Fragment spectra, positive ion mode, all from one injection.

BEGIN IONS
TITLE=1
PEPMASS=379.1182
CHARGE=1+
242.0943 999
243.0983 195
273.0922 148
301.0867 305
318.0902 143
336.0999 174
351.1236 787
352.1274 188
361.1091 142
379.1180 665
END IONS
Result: Fragment formulas: 361.1091 C22H17O5+, 351.1236 C21H19O5+, 301.0867 C20H13O3+, 273.0922 C19H13O2+. Likely formula C22H18O6 ([M+H]+, ion C22H19O6+). Estimated probability 0.99. Retention time: 16.1 min.

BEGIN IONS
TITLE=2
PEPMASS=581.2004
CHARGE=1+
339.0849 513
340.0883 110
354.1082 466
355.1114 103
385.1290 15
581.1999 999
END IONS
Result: Likely formula C29H34O11 ([M+Na]+, ion C29H34NaO11+). Estimated probability 0.96. Retention time: 16.0 min.

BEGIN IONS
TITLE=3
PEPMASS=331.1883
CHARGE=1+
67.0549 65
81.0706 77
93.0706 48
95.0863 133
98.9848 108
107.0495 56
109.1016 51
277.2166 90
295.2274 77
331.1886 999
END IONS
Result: Ion formula C18H28NaO4+; adduct and structure open. This ion alone may not settle the call. Estimated probability 0.98. Retention time: 16.2 min.

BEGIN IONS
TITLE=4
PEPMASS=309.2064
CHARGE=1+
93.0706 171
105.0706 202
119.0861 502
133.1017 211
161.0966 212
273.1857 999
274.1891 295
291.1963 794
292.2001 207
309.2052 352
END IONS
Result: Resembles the [M+H-2H2O]+ spectrum of FA 18:2;O3 (m/z 293.2111); the precursor differs by +O. Ion formula C18H29O4+. Treat the relationship as a lead only. Retention time: 16.2 min.

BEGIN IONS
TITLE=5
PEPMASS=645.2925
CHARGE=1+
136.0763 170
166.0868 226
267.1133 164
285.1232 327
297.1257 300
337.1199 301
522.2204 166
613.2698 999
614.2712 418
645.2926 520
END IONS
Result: Likely formula C35H40N4O8 ([M+H]+, ion C35H41N4O8+). Likely class: Tetrapyrroles and derivatives. Estimated probability 0.97. Retention time: 16.2 min.
Candidates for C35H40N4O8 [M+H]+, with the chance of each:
C=CC1=C(C)C(Cc2[nH]c(C3c4[nH]c(Cc5[nH]c(C=O)c(C)c5CCO)c(C)c4C(=O)C3C(=O)OC)c(CCC(=O)O)c2C)NC1=O (0.30)
something else (0.70)

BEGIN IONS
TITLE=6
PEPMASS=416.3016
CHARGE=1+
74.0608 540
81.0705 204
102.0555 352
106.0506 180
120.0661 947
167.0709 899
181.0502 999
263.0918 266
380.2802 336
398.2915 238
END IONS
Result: Likely formula C22H41NO6 ([M+H]+, ion C22H42NO6+). Estimated probability 0.93. Retention time: 16.3 min.

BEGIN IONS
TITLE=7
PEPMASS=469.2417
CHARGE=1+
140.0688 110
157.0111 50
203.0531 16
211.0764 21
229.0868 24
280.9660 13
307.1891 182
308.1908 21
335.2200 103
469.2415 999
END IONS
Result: Likely formula C22H38O9 ([M+Na]+, ion C22H38NaO9+). Estimated probability 0.90. Retention time: 16.1 min.

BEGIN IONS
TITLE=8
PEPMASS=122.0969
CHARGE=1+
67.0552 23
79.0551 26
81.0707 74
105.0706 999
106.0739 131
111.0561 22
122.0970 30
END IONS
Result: Ion formula C8H12N+; adduct and structure open. Estimated probability 1.00. Retention time: 16.2 min.

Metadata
Source: Cyrtopodium glutiniferum
Instrument: Q Exactive Plus
Preparation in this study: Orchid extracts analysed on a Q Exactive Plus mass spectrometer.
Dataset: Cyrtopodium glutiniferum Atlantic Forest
